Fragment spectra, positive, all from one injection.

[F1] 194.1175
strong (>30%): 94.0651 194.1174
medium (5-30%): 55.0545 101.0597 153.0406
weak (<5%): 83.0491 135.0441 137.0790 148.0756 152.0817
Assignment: The ion is C11H16NO2+. (p = 0.99). RT 7.0 min.
Annotated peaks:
  194.1174: precursor
  148.0756: C9H10NO+
  101.0597: C5H9O2+
  94.0651: C6H8N+
  83.0491: C5H7O+
  55.0545: C4H7+
Possible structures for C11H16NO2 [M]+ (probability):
  5-(2-methylpyridin-1-ium-1-yl)pentanoic acid, Cc1cccc[n+]1CCCCC(=O)O: 0.30
  5-(4-methylpyridin-1-ium-1-yl)pentanoic acid, Cc1cc[n+](CCCCC(=O)O)cc1: 0.22
  Cc1ccc[n+](CCCCC(=O)O)c1 (in silico): 0.04
  something else: 0.44

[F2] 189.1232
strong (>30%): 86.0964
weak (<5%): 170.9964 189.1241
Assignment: C8H17N2O3+; most likely C8H16N2O3 as [M+H]+. No structure assigned. Likely class: Carboxylic acids and derivatives. (p = 0.94). RT 7.0 min.
Annotated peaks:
  189.1241: precursor
  86.0964: C5H12N+
Possible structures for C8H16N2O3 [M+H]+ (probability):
  CCCNC(C)C(=O)NCC(=O)O (in silico): 0.10
  Gly-Leu, CC(C)CC(NC(=O)CN)C(=O)O: 0.06
  something else: 0.84

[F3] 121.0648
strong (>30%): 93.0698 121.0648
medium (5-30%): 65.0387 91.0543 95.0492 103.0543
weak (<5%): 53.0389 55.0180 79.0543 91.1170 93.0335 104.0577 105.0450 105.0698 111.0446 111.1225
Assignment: The ion is C8H9O+. Likely class: Benzene and substituted derivatives. (p = 1.00). RT 7.2 min.
Annotated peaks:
  121.0648: precursor
  103.0543: C8H7+
  95.0492: C6H7O+
  93.0698: C7H9+
  93.0335: C6H5O+
  91.0543: C7H7+
  79.0543: C6H7+
  65.0387: C5H5+
  55.0180: C3H3O+
  53.0389: C4H5+

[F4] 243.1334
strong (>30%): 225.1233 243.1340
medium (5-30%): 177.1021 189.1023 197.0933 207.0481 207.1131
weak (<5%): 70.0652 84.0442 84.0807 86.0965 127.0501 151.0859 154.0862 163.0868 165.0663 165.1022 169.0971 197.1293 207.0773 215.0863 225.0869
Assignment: Tentative composition C11H19N2O4+. (p = 0.78). RT 7.2 min.
Annotated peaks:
  243.1340: precursor
  225.1233: C11H17N2O3+
  207.1131: C11H15N2O2+
  197.1293: C10H17N2O2+
  189.1023: C11H13N2O+
  177.1021: C10H13N2O+
  169.0971: C8H13N2O2+
  165.1022: C9H13N2O+
  165.0663: C8H9N2O2+
  163.0868: C9H11N2O+
  154.0862: C8H12NO2+
  151.0859: C8H11N2O+
  127.0501: C5H7N2O2+
  86.0965: C5H12N+
  84.0807: C5H10N+
  84.0442: C4H6NO+
  70.0652: C4H8N+

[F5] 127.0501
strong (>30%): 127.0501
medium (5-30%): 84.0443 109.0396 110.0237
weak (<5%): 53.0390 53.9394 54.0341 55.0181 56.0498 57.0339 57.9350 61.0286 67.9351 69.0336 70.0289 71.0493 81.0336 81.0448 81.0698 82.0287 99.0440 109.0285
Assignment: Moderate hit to Thymine, Cc1cnc(O)nc1O; C5H6N2O2 as [M+H]+. The formula is firmer than the structure. (Organoheterocyclic compounds > Diazines). RT 7.2 min.
Annotated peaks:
  127.0501: precursor
  110.0237: C5H4NO2+
  109.0396: C5H5N2O+
  84.0443: C4H6NO+
  82.0287: C4H4NO+
  81.0448: C4H5N2+
  56.0498: C3H6N+
  54.0341: C3H4N+

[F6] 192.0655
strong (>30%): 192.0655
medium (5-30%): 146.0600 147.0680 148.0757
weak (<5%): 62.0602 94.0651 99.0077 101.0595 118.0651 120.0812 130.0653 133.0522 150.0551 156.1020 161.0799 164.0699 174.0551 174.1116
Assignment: C10H10NO3+; most likely C10H9NO3 as [M+H]+. No structure assigned. (p = 0.93). RT 7.3 min.
Annotated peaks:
  192.0655: precursor
  174.0551: C10H8NO2+
  164.0699: C9H10NO2+
  150.0551: C8H8NO2+
  148.0757: C9H10NO+
  147.0680: C9H9NO+•
  146.0600: C9H8NO+
  130.0653: C9H8N+
  120.0812: C8H10N+
  118.0651: C8H8N+
  99.0077: C4H3O3+
  94.0651: C6H8N+

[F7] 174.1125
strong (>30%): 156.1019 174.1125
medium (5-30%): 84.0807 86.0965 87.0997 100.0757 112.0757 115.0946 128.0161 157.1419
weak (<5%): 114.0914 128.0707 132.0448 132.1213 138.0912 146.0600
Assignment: C8H16NO3+; most likely C8H15NO3 as [M+H]+. No structure assigned. (p = 0.91). RT 7.3 min.
Annotated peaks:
  174.1125: precursor
  156.1019: C8H14NO2+
  138.0912: C8H12NO+
  112.0757: C6H10NO+
  100.0757: C5H10NO+
  86.0965: C5H12N+
  84.0807: C5H10N+

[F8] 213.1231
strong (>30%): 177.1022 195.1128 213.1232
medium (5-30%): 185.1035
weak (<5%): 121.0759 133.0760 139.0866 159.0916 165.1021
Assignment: C10H17N2O3+; most likely C10H16N2O3 as [M+H]+. No structure assigned. Likely class: Diazines. (p = 0.99). RT 7.4 min.
Annotated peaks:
  213.1232: precursor
  195.1128: C10H15N2O2+
  177.1022: C10H13N2O+
  133.0760: C8H9N2+
Possible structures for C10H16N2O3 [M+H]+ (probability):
  OCCc1cnc(CCO)c(CCO)n1 (in silico): 0.15
  CC(O)c1nc(CCO)cnc1CCO (in silico): 0.03
  something else: 0.82

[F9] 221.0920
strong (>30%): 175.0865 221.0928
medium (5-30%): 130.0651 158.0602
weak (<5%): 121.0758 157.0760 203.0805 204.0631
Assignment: C11H13N2O3+; most likely C11H12N2O3 as [M+H]+. No structure assigned. (p = 0.96). RT 7.4 min.
Annotated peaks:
  221.0928: precursor
  175.0865: C10H11N2O+
  158.0602: C10H8NO+
  130.0651: C9H8N+
Possible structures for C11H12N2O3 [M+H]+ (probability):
  Oxindolylalanine, NC(CC1C(=O)Nc2ccccc21)C(=O)O: 0.59
  O=C(O)C1CC2c3ccccc3NOC2N1: 0.04
  2-(3-amino-2-oxo-3,4-dihydro-1H-quinolin-4-yl)acetic acid, NC1C(=O)Nc2ccccc2C1CC(=O)O: 0.04
  O=C(O)C1CC2(O)c3ccccc3NC2N1: 0.03
  something else: 0.30

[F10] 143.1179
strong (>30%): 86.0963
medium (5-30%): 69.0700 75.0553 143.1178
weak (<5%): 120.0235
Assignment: The ion is C7H15N2O+. (p = 1.00). RT 7.5 min.
Annotated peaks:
  143.1178: precursor
  86.0963: C5H12N+
  75.0553: C2H7N2O+
  69.0700: C5H9+

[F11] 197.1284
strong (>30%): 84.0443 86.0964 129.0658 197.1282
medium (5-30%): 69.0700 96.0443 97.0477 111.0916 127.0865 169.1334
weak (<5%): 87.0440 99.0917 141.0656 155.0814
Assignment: The ion is C10H17N2O2+. Likely class: Carboxylic acids and derivatives. (p = 0.93). RT 7.6 min.
Annotated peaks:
  197.1282: precursor
  169.1334: C9H17N2O+
  155.0814: C7H11N2O2+
  129.0658: C5H9N2O2+
  127.0865: C6H11N2O+
  111.0916: C6H11N2+
  99.0917: C5H11N2+
  96.0443: C5H6NO+
  87.0440: C4H7O2+
  86.0964: C5H12N+
  84.0443: C4H6NO+
  69.0700: C5H9+

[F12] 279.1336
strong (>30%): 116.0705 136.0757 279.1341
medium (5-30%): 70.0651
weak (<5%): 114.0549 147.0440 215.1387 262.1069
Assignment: tyrosyl-proline, C14H18N2O4, [M+H]+, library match (level 2). SMILES NC(Cc1ccc(O)cc1)C(=O)N1CCCC1C(=O)O. RT 7.6 min.
Annotated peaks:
  279.1341: precursor
  262.1069: C14H16NO4+
  147.0440: C9H7O2+
  136.0757: C8H10NO+ tyrosine immonium
  116.0705: C5H10NO2+
  114.0549: C5H8NO2+
  70.0651: C4H8N+ pyrrolinium (proline/pyrrolidine immonium)

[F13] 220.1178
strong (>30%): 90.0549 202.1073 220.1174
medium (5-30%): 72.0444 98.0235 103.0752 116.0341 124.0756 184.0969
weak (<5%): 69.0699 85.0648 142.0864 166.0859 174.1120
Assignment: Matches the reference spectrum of pantothenic acid. Formula C9H17NO5, ion [M+H]+, structure CC(C)(CO)C(O)C(=O)NCCC(=O)O. (Organooxygen compounds). RT 7.7 min.
Annotated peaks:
  220.1174: precursor
  202.1073: C9H16NO4+
  184.0969: C9H14NO3+
  174.1120: C8H16NO3+
  166.0859: C9H12NO2+
  142.0864: C7H12NO2+
  124.0756: C7H10NO+
  116.0341: C4H6NO3+
  103.0752: C5H11O2+
  98.0235: C4H4NO2+
  90.0549: C3H8NO2+
  85.0648: C5H9O+
  72.0444: C3H6NO+
  69.0699: C5H9+

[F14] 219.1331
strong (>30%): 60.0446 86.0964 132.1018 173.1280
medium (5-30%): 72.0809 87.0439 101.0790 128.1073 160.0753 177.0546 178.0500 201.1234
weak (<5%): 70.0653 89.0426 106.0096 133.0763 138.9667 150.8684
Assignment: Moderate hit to Serylleucine, CC(C)CC(NC(=O)C(N)CO)C(=O)O; C9H18N2O4 as [M+H]+. The formula is firmer than the structure. RT 7.8 min.
Annotated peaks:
  201.1234: C9H17N2O3+
  173.1280: C8H17N2O2+
  132.1018: C6H14NO2+
  128.1073: C7H14NO+
  86.0964: C5H12N+
  72.0809: C4H10N+
  70.0653: C4H8N+
  60.0446: C2H6NO+

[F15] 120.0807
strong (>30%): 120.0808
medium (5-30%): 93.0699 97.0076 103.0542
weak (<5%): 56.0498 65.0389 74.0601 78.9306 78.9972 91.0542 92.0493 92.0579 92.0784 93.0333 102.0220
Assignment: The ion is C8H10N+. Possibly formed in the source. (p = 1.00). RT 7.8 min.
Annotated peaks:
  120.0808: precursor
  103.0542: C8H7+
  93.0699: C7H9+
  92.0493: C6H6N+
  91.0542: C7H7+
  65.0389: C5H5+
  56.0498: C3H6N+

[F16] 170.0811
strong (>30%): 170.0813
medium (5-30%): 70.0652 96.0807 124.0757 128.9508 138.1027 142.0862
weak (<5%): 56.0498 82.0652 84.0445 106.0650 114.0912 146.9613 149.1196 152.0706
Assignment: The ion is C8H12NO3+. (p = 1.00). RT 7.8 min.
Annotated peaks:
  170.0813: precursor
  152.0706: C8H10NO2+
  142.0862: C7H12NO2+
  124.0757: C7H10NO+
  114.0912: C6H12NO+
  106.0650: C7H8N+
  96.0807: C6H10N+
  84.0445: C4H6NO+
  82.0652: C5H8N+
  70.0652: C4H8N+
  56.0498: C3H6N+
Possible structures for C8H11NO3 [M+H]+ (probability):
  CC1OC(=O)C2CCCN2C1=O: 0.13
  something else: 0.87

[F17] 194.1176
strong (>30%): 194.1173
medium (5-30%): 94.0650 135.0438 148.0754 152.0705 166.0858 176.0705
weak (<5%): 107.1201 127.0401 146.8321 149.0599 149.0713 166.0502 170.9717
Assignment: The ion is C11H16NO2+. (p = 0.97). RT 7.9 min.
Annotated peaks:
  194.1173: precursor
  166.0858: C9H12NO2+
  152.0705: C8H10NO2+
  149.0599: C9H9O2+
  148.0754: C9H10NO+
  135.0438: C8H7O2+
  94.0650: C6H8N+

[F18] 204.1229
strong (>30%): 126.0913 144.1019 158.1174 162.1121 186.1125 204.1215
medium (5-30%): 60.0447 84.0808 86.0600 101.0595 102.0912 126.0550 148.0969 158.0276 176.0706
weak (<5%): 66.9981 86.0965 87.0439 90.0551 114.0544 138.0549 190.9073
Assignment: The ion is C9H18NO4+. Likely class: Carboxylic acids and derivatives. (p = 1.00). RT 7.9 min.
Annotated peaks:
  204.1215: precursor
  186.1125: C9H16NO3+
  162.1121: C7H16NO3+
  158.1174: C8H16NO2+
  148.0969: C6H14NO3+
  144.1019: C7H14NO2+
  126.0913: C7H12NO+
  126.0550: C6H8NO2+
  102.0912: C5H12NO+
  101.0595: C5H9O2+
  90.0551: C3H8NO2+
  86.0600: C4H8NO+
  84.0808: C5H10N+
  60.0447: C2H6NO+

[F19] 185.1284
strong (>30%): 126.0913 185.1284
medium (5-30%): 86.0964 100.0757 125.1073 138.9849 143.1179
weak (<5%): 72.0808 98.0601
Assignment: The ion is C9H17N2O2+. (p = 1.00). RT 7.9 min.
Annotated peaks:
  185.1284: precursor
  143.1179: C7H15N2O+
  126.0913: C7H12NO+
  125.1073: C7H13N2+
  100.0757: C5H10NO+
  86.0964: C5H12N+

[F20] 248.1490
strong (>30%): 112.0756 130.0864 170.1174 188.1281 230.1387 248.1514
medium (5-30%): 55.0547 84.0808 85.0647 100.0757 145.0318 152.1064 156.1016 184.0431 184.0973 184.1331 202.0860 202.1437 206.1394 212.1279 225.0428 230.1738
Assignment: Not annotated. RT 8.0 min.

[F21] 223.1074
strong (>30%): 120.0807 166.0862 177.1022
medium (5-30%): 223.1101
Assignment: Glycyl-L-phenylalanine, C11H14N2O3, [M+H]+, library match (level 2). SMILES NCC(=O)NC(Cc1ccccc1)C(=O)O. RT 8.2 min.
Annotated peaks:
  223.1101: precursor
  177.1022: C10H13N2O+
  166.0862: C9H12NO2+
  120.0807: C8H10N+ phenylalanine immonium

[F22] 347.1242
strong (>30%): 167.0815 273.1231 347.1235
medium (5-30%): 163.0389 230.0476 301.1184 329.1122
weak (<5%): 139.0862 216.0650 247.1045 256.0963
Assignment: C17H19N2O6+; most likely C17H18N2O6 as [M+H]+. No structure assigned. (p = 0.94). RT 8.2 min.
Annotated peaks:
  347.1235: precursor
  329.1122: C17H17N2O5+
  301.1184: C16H17N2O4+
  273.1231: C15H17N2O3+
  256.0963: C15H14NO3+
  167.0815: C8H11N2O2+
  163.0389: C9H7O3+

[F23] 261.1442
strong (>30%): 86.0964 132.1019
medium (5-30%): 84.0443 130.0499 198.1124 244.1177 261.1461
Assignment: Putatively gamma-Glutamylleucine (C11H20N2O5, [M+H]+): CC(C)CC(NC(=O)CCC(N)C(=O)O)C(=O)O Regioisomers cannot be ruled out by MS2. RT 8.2 min.
Annotated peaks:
  261.1461: precursor
  244.1177: C11H18NO5+
  198.1124: C10H16NO3+
  132.1019: C6H14NO2+
  130.0499: C5H8NO3+
  86.0964: C5H12N+
  84.0443: C4H6NO+

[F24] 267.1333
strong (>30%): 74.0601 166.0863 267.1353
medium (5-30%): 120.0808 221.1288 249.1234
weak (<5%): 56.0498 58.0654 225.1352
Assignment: Level 2: H-Thr-Phe-OH | C13H18N2O4 | [M+H]+ | CC(O)C(N)C(=O)NC(Cc1ccccc1)C(=O)O. RT 8.3 min.
Annotated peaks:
  267.1353: precursor
  249.1234: C13H17N2O3+
  221.1288: C12H17N2O2+
  166.0863: C9H12NO2+
  120.0808: C8H10N+ phenylalanine immonium
  74.0601: C3H8NO+
  58.0654: C3H8N+
  56.0498: C3H6N+

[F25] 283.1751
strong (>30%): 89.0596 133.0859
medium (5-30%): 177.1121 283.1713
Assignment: C12H26O7, seen as [M+H]+. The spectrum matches Hexaethylene glycol, O(CCOCCO)CCOCCOCCOCCO (MSI level 2). (Organic oxygen compounds / Organooxygen compounds). RT 8.5 min.
Annotated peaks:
  177.1121: C8H17O4+
  133.0859: C6H13O3+
  89.0596: C4H9O2+

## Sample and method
Sample origin: Homo sapiens
Method: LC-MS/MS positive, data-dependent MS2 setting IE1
Treatment: vegan diet
Extract: wet
Material: stool
Dataset: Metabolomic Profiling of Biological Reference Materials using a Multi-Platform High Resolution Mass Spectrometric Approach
